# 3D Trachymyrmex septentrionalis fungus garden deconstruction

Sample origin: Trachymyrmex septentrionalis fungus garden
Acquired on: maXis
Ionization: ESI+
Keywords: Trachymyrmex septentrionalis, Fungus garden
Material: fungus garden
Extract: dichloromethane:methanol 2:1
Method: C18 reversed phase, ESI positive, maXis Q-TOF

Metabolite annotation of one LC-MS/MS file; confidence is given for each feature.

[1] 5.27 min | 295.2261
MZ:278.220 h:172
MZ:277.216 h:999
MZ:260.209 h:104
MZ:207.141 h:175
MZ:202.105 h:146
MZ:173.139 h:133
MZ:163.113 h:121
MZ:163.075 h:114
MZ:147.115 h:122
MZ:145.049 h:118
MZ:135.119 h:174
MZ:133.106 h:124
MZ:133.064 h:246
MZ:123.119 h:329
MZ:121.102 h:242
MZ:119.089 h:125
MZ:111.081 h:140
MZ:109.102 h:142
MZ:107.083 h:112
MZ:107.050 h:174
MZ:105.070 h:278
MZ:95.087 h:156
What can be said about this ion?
Composition C18H31O3+; not identified further. Confidence 1.00.

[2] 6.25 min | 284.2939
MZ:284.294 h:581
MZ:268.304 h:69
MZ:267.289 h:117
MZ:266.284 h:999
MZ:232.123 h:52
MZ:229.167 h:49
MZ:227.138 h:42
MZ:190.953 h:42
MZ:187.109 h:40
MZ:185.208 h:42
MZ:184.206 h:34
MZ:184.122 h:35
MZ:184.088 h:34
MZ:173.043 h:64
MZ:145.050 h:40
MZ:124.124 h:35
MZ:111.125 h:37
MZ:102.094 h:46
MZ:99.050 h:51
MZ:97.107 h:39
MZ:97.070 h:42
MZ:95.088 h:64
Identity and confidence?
C18H38NO+; most likely C18H37NO as [M+H]+. No structure assigned. Confidence 0.93.

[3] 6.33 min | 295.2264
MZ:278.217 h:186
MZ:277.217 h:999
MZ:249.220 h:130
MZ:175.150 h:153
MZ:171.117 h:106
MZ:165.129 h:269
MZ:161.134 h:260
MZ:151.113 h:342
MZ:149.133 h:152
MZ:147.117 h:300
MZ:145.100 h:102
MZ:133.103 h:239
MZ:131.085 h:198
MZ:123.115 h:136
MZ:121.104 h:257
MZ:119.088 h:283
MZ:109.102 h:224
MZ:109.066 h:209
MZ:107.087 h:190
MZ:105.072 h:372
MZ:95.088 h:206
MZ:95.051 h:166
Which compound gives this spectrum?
Composition C18H31O3+; not identified further. Confidence 1.00.

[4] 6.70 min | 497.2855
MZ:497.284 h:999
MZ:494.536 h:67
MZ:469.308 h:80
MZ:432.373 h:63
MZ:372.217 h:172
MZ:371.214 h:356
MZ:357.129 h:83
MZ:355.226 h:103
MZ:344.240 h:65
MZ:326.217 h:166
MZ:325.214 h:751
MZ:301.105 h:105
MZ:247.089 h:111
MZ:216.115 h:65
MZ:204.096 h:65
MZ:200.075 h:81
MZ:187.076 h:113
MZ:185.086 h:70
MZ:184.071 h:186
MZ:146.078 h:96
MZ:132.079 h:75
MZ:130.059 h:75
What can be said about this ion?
Not annotated.

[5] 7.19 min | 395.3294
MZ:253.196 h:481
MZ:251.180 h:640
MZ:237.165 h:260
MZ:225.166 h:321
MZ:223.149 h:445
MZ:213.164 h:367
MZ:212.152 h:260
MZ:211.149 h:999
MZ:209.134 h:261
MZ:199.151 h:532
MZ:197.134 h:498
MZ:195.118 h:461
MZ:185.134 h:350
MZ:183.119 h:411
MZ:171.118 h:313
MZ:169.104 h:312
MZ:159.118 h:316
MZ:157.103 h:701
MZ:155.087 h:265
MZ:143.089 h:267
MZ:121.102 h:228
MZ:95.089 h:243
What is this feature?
Composition C28H43O+; not identified further. Confidence 1.00.
Candidates, with the chance of each: 16% Cerevisterol, CC(C)C(C)C=CC(C)C1CCC2C3=CC(O)C4(O)CC(O)CCC4(C)C3CCC21C as [M+H-2H2O]+; 14% ergosta-5,7,22,24(28)-tetraen-3beta-ol, C=C(C=CC(C)C1CCC2C3=CC=C4CC(O)CCC4(C)C3CCC21C)C(C)C as [M+H]+; 6% 2beta,3beta,12alpha-trihydroxyergosta-7,22-diene, CC(C)C(C)C=CC(C)C1CCC2C3=CCC4CC(O)C(O)CC4(C)C3CC(O)C21C as [M+H-2H2O]+; 64% other

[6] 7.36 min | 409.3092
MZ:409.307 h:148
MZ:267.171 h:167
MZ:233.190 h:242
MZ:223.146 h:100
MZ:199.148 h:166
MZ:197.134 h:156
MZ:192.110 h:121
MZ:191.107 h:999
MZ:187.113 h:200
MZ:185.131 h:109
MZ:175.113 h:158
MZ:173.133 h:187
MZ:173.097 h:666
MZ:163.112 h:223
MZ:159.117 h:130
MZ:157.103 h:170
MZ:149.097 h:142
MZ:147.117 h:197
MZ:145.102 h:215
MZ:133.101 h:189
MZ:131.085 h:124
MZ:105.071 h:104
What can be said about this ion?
Ion formula probably C28H41O2+. Confidence 0.79.

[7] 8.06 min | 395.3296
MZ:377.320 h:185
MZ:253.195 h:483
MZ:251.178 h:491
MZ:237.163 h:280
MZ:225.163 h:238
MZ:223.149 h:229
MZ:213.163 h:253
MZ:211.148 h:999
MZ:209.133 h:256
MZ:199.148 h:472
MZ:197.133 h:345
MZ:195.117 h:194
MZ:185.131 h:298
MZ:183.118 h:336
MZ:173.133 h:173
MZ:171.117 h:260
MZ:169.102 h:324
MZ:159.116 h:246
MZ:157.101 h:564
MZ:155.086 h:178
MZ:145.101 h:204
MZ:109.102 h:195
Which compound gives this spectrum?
Composition C28H43O+; not identified further. Confidence 1.00.
Candidates, with the chance of each: 21% Cerevisterol, CC(C)C(C)C=CC(C)C1CCC2C3=CC(O)C4(O)CC(O)CCC4(C)C3CCC21C as [M+H-2H2O]+; 14% ergosta-5,7,22,24(28)-tetraen-3beta-ol, C=C(C=CC(C)C1CCC2C3=CC=C4CC(O)CCC4(C)C3CCC21C)C(C)C as [M+H]+; 6% 2beta,3beta,12alpha-trihydroxyergosta-7,22-diene, CC(C)C(C)C=CC(C)C1CCC2C3=CCC4CC(O)C(O)CC4(C)C3CC(O)C21C as [M+H-2H2O]+; 59% other

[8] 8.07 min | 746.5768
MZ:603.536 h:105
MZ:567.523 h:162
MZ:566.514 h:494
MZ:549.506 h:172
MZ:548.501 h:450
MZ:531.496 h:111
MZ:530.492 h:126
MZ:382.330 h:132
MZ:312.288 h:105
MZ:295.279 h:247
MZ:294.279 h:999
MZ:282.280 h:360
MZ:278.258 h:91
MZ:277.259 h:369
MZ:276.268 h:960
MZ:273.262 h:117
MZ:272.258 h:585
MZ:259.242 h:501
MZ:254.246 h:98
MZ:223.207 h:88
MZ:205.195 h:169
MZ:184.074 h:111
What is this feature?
C41H80NO10+; most likely C41H79NO10 as [M+H]+. No structure assigned. Confidence 0.99.
